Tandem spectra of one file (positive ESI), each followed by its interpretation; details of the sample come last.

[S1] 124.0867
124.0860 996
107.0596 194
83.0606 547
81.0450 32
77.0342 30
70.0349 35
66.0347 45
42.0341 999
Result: Composition C6H10N3+; not identified further. Eluted at 0.1 min.
Annotated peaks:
42.0341 = C2H4N+ (loss of C4H6N2)
66.0347 = C4H4N+ (loss of C2H6N2)
83.0606 = C4H7N2+ (loss of C2H3N)
107.0596 = C6H7N2+ (loss of NH3)
124.0860 = C6H10N3+ precursor

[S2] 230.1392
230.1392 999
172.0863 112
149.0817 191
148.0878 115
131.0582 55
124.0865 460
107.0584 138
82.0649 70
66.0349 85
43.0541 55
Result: Composition C12H16N5+; not identified further. Likely class: Diazines. Eluted at 0.2 min.
Annotated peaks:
43.0541 = C3H7+
66.0349 = C4H4N+
82.0649 = C5H8N+
124.0865 = C6H10N3+
148.0878 = C8H10N3+ (loss of C4H6N2)
149.0817 = C7H9N4+ (loss of C5H7N)
172.0863 = C10H10N3+ (loss of C2H6N2)
230.1392 = C12H16N5+ precursor

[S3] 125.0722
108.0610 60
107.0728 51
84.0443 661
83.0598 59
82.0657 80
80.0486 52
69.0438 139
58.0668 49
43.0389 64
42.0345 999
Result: Composition C6H9N2O+; not identified further. Eluted at 0.3 min.
Annotated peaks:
42.0345 = C2H4N+ (loss of C4H5NO)
69.0438 = C3H5N2+ (loss of C3H4O)
80.0486 = C5H6N+ (loss of CH3NO)
82.0657 = C5H8N+ (loss of HNCO)
83.0598 = C4H7N2+ (loss of C2H2O)
84.0443 = C4H6NO+ (loss of C2H3N)

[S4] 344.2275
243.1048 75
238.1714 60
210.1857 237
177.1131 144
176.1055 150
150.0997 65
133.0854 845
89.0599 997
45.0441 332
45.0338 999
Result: Composition C14H34NO8+; not identified further. Likely class: Organooxygen compounds. Eluted at 0.4 min.
Annotated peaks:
45.0338 = C2H5O+
89.0599 = C4H9O2+
133.0854 = C6H13O3+
177.1131 = C8H17O4+
210.1857 = C13H24NO+

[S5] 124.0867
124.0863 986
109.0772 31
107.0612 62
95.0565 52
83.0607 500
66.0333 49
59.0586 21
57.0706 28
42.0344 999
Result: Composition C6H10N3+; not identified further. Eluted at 0.6 min.
Annotated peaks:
42.0344 = C2H4N+ (loss of C4H6N2)
66.0333 = C4H4N+ (loss of C2H6N2)
83.0607 = C4H7N2+ (loss of C2H3N)
107.0612 = C6H7N2+ (loss of NH3)
124.0863 = C6H10N3+ precursor

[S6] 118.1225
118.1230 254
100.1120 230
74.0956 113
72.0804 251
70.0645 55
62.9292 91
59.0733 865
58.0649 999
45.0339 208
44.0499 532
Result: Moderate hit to N,N-Diethylethanolamine, CCN(CC)CCO; C6H15NO as [M+H]+. The formula is firmer than the structure. Belongs to Organic nitrogen compounds > Organonitrogen compounds. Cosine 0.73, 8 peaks. Eluted at 0.7 min.
Annotated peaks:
44.0499 = C2H6N+ (loss of C4H10O)
45.0339 = C2H5O+ (loss of C4H11N)
58.0649 = C3H8N+ (loss of C3H8O)
70.0645 = C4H8N+ (loss of C2H8O)
72.0804 = C4H10N+ (loss of C2H6O)
74.0956 = C4H12N+ (loss of C2H4O)
100.1120 = C6H14N+ (loss of H2O)
118.1230 = C6H16NO+ precursor

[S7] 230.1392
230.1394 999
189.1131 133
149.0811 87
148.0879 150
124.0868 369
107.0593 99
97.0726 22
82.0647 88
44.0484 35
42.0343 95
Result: Composition C12H16N5+; not identified further. Likely class: Diazines. Eluted at 0.8 min.
Annotated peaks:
42.0343 = C2H4N+
44.0484 = C2H6N+
82.0647 = C5H8N+
107.0593 = C6H7N2+
124.0868 = C6H10N3+
148.0879 = C8H10N3+ (loss of C4H6N2)
149.0811 = C7H9N4+ (loss of C5H7N)
189.1131 = C10H13N4+ (loss of C2H3N)
230.1394 = C12H16N5+ precursor

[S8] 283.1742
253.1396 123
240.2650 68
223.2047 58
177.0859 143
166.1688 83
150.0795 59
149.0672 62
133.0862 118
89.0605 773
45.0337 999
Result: Hexaethylene glycol, OCCOCCOCCOCCOCCOCCO or a close isomer (C12H26O7, [M+H]+). Likely class: Organooxygen compounds. Eluted at 0.8 min.
Annotated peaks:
45.0337 = C2H5O+
89.0605 = C4H9O2+
133.0862 = C6H13O3+
Ranked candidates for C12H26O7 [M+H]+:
Hexaethylene glycol, OCCOCCOCCOCCOCCOCCO: 0.47
something else: 0.53

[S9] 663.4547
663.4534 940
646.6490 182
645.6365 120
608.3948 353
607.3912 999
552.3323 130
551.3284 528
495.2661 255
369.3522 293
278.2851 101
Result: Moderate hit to Tris(2,4-di-tert-butylphenyl)phosphate, CC(C)(C)c1ccc(OP(=O)(Oc2ccc(C(C)(C)C)cc2C(C)(C)C)Oc2ccc(C(C)(C)C)cc2C(C)(C)C)c(C(C)(C)C)c1; C42H63O4P as [M+H]+. The formula is firmer than the structure. (Organic phosphoric acids and derivatives). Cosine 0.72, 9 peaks. Eluted at 0.9 min.
Annotated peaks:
495.2661 = C30H40O4P+
551.3284 = C34H48O4P+
607.3912 = C38H56O4P+ (loss of C4H8)
663.4534 = C42H64O4P+ precursor

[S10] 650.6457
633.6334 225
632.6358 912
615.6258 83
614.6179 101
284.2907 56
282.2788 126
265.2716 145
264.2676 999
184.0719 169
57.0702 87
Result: Cer 18:1;O2/24:0, C42H83NO3, [M+H]+; ceramide by its class-specific fragments. Eluted at 1.0 min.
Annotated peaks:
57.0702 = C4H9+
264.2676 = C18H34N+
282.2788 = C18H36NO+
632.6358 = C42H82NO2+ (loss of H2O)

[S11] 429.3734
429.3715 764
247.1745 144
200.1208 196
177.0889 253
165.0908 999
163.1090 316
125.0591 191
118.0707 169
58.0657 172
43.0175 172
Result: Composition C29H49O2+; not identified further. Eluted at 1.0 min.
Annotated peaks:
43.0175 = C2H3O+
125.0591 = C7H9O2+
165.0908 = C10H13O2+
200.1208 = C14H16O+•
429.3715 = C29H49O2+ precursor

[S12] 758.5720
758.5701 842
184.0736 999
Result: C42H81NO8P+; most likely C42H80NO8P as [M+H]+. No structure assigned. Likely class: Glycerophospholipids. Eluted at 1.0 min.
Annotated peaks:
184.0736 = C5H15NO4P+
758.5701 = C42H81NO8P+ precursor

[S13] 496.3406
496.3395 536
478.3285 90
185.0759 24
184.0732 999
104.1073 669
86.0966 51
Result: [M+H]+ of LPC 16:0, C24H50NO7P (rule-based lipid annotation). Eluted at 1.1 min.
Annotated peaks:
86.0966 = C5H12N+
104.1073 = C5H14NO+
184.0732 = C5H15NO4P+
478.3285 = C24H49NO6P+ (loss of H2O)
496.3395 = C24H51NO7P+ precursor

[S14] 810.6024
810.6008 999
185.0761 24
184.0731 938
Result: [M+H]+ of PC 38:4, C46H84NO8P. Eluted at 1.1 min.
Annotated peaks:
184.0731 = C5H15NO4P+
810.6008 = C46H85NO8P+ precursor

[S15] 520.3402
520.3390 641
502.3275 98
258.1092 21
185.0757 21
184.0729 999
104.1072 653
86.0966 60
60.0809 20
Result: [M+H]+ of LPC 18:2, C26H50NO7P (rule-based lipid annotation). Eluted at 1.2 min.
Annotated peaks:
86.0966 = C5H12N+
104.1072 = C5H14NO+
184.0729 = C5H15NO4P+
502.3275 = C26H49NO6P+ (loss of H2O)
520.3390 = C26H51NO7P+ precursor

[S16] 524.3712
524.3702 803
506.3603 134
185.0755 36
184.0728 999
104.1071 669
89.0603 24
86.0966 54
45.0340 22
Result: lysophosphatidylcholine; LPC 18:0; C26H54NO7P; [M+H]+. Branching and the place of the chain on the backbone are not determined. Eluted at 1.3 min.
Annotated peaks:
86.0966 = C5H12N+
104.1071 = C5H14NO+
184.0728 = C5H15NO4P+
506.3603 = C26H53NO6P+ (loss of H2O)
524.3702 = C26H55NO7P+ precursor

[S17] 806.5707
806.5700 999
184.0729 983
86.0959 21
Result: [M+H]+ of PC 38:6, C46H80NO8P. Eluted at 1.3 min.
Annotated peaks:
184.0729 = C5H15NO4P+
806.5700 = C46H81NO8P+ precursor

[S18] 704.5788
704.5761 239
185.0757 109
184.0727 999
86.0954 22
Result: Unassigned. Eluted at 1.3 min.

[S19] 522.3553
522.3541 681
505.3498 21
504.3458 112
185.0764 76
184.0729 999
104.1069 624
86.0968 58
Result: Lipid: LPC 18:1 (C26H52NO7P, [M+H]+). Eluted at 1.3 min.
Annotated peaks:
86.0968 = C5H12N+
104.1069 = C5H14NO+
184.0729 = C5H15NO4P+
504.3458 = C26H51NO6P+ (loss of H2O)
522.3541 = C26H53NO7P+ precursor

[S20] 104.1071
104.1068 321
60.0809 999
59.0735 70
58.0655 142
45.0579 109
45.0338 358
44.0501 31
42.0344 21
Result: [M]+, C5H14NO, C[N+](C)(C)CCO, Choline [level 2]. (Organic nitrogen compounds / Organonitrogen compounds). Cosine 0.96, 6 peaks. Possibly an in-source product of S19. Eluted at 1.3 min.
Annotated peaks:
44.0501 = C2H6N+ (loss of C3H8O)
45.0338 = C2H5O+ (loss of C3H9N)
58.0655 = C3H8N+ dimethyliminium
60.0809 = C3H10N+ protonated trimethylamine
104.1068 = C5H14NO+ precursor

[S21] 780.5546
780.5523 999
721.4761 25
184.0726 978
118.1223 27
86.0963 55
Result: C44H79NO8P+; most likely C44H78NO8P as [M+H]+. No structure assigned. Likely class: Glycerophospholipids. Eluted at 1.4 min.
Annotated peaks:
86.0963 = C5H12N+
184.0726 = C5H15NO4P+
780.5523 = C44H79NO8P+ precursor

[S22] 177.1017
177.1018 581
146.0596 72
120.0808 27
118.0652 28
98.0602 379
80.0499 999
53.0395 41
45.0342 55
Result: [M+H]+ of cotinine (C10H12N2O); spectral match. CN1C(=O)CCC1c1cccnc1. Compound class: Organoheterocyclic compounds / Pyridines and derivatives. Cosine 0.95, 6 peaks. Eluted at 1.4 min.
Annotated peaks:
80.0499 = C5H6N+ (loss of C5H7NO)
98.0602 = C5H8NO+ (loss of C5H5N)
118.0652 = C8H8N+ (loss of C2H5NO)
120.0808 = C8H10N+ (loss of C2H3NO)
146.0596 = C9H8NO+ (loss of CH5N)
177.1018 = C10H13N2O+ precursor

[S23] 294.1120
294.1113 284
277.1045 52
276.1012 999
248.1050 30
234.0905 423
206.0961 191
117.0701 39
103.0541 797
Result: [M+H]+ of oxaprozin (C18H15NO3); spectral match. O=C(O)CCc1nc(-c2ccccc2)c(-c2ccccc2)o1. Class: Organoheterocyclic compounds > Azoles. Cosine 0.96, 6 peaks. Eluted at 1.5 min.
Annotated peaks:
103.0541 = C8H7+
117.0701 = C9H9+
206.0961 = C15H12N+ (loss of C3H4O3)
234.0905 = C16H12NO+ (loss of C2H4O2)
248.1050 = C17H14NO+ (loss of CH2O2)
276.1012 = C18H14NO2+ (loss of H2O)
294.1113 = C18H16NO3+ precursor

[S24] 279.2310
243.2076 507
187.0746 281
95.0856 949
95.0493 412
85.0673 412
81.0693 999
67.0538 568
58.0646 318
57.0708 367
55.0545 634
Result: Composition C18H31O2+; not identified further. Eluted at 1.5 min.
Annotated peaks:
55.0545 = C4H7+
57.0708 = C4H9+
67.0538 = C5H7+
81.0693 = C6H9+
95.0493 = C6H7O+
95.0856 = C7H11+

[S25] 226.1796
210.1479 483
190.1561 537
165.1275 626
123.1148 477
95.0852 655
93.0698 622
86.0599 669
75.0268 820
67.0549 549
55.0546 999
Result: Composition C13H24NO2+; not identified further. Eluted at 1.6 min.
Annotated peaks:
55.0546 = C4H7+
67.0549 = C5H7+
86.0599 = C4H8NO+
93.0698 = C7H9+
95.0852 = C7H11+
165.1275 = C11H17O+ (loss of C2H7NO)
210.1479 = C12H20NO2+ (loss of CH4)

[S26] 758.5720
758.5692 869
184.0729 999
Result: C42H81NO8P+; most likely C42H80NO8P as [M+H]+. No structure assigned. Likely class: Glycerophospholipids. Eluted at 1.6 min.
Annotated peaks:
184.0729 = C5H15NO4P+
758.5692 = C42H81NO8P+ precursor

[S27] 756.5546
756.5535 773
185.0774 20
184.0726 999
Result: Level 3: PC 34:3 | C42H78NO8P | [M+H]+. Eluted at 1.7 min.
Annotated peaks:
184.0726 = C5H15NO4P+
756.5535 = C42H79NO8P+ precursor

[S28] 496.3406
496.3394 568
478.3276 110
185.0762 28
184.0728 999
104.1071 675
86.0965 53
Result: Fragments are those of a lysophosphatidylcholine. Mass fits LPC 16:0, C24H50NO7P, as [M+H]+. Eluted at 1.7 min.
Annotated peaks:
86.0965 = C5H12N+
104.1071 = C5H14NO+
184.0728 = C5H15NO4P+
478.3276 = C24H49NO6P+ (loss of H2O)
496.3394 = C24H51NO7P+ precursor

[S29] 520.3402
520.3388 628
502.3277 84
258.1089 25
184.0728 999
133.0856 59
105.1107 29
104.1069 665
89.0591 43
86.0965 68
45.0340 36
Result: LPC 18:2, C26H50NO7P, [M+H]+; lysophosphatidylcholine by its class-specific fragments. Eluted at 1.8 min.
Annotated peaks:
86.0965 = C5H12N+
104.1069 = C5H14NO+
184.0728 = C5H15NO4P+
502.3277 = C26H49NO6P+ (loss of H2O)
520.3388 = C26H51NO7P+ precursor

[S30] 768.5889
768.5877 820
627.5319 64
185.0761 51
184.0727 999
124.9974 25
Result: Lipid: PC O-36:4 (C44H82NO7P, [M+H]+). Eluted at 1.8 min.
Annotated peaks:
184.0727 = C5H15NO4P+
627.5319 = C41H71O4+
768.5877 = C44H83NO7P+ precursor

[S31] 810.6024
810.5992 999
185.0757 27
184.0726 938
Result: [M+H]+ of PC 38:4, C46H84NO8P. Eluted at 1.8 min.
Annotated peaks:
184.0726 = C5H15NO4P+
810.5992 = C46H85NO8P+ precursor

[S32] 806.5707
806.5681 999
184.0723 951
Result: [M+H]+ of PC 38:6, C46H80NO8P. Eluted at 1.8 min.
Annotated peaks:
184.0723 = C5H15NO4P+
806.5681 = C46H81NO8P+ precursor

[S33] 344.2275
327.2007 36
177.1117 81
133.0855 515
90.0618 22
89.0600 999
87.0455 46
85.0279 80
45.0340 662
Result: [M+NH4]+ of C14H30O8: heptaethylene glycol, OCCOCCOCCOCCOCCOCCOCCO. Likely class: Organooxygen compounds. Eluted at 1.9 min.
Annotated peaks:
45.0340 = C2H5O+
85.0279 = C4H5O2+
89.0600 = C4H9O2+
133.0855 = C6H13O3+
177.1117 = C8H17O4+
Ranked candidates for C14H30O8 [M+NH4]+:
heptaethylene glycol, OCCOCCOCCOCCOCCOCCOCCO: 0.95
something else: 0.05

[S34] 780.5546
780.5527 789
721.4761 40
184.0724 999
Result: C44H79NO8P+; most likely C44H78NO8P as [M+H]+. No structure assigned. Likely class: Glycerophospholipids. Eluted at 2.0 min.
Annotated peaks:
184.0724 = C5H15NO4P+
721.4761 = C41H70O8P+ (loss of C3H9N)
780.5527 = C44H79NO8P+ precursor

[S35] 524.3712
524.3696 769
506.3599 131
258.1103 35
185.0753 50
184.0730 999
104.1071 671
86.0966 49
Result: Fragments are those of a lysophosphatidylcholine. Mass fits LPC 18:0, C26H54NO7P, as [M+H]+. Eluted at 2.1 min.
Annotated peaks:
86.0966 = C5H12N+
104.1071 = C5H14NO+
184.0730 = C5H15NO4P+
506.3599 = C26H53NO6P+ (loss of H2O)
524.3696 = C26H55NO7P+ precursor

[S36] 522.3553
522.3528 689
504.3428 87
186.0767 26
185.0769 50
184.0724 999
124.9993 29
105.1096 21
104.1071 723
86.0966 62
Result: Fragments are those of a lysophosphatidylcholine. Mass fits LPC 18:1, C26H52NO7P, as [M+H]+. Eluted at 2.1 min.
Annotated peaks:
86.0966 = C5H12N+
104.1071 = C5H14NO+
184.0724 = C5H15NO4P+
504.3428 = C26H51NO6P+ (loss of H2O)
522.3528 = C26H53NO7P+ precursor

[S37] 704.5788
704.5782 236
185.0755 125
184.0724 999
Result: Unknown. Eluted at 2.1 min.

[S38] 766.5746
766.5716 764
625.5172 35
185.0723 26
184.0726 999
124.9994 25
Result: Composition C44H81NO7P+; not identified further. Likely class: Glycerophospholipids. Eluted at 2.2 min.
Annotated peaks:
184.0726 = C5H15NO4P+
766.5716 = C44H81NO7P+ precursor

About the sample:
Organism: Homo sapiens
Instrument: 6545 Q-TOF LC/MS
Dose: 15 uL injection
Title: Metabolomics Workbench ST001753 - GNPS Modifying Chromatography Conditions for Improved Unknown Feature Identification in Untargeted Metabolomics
Tags: GNPS
MassIVE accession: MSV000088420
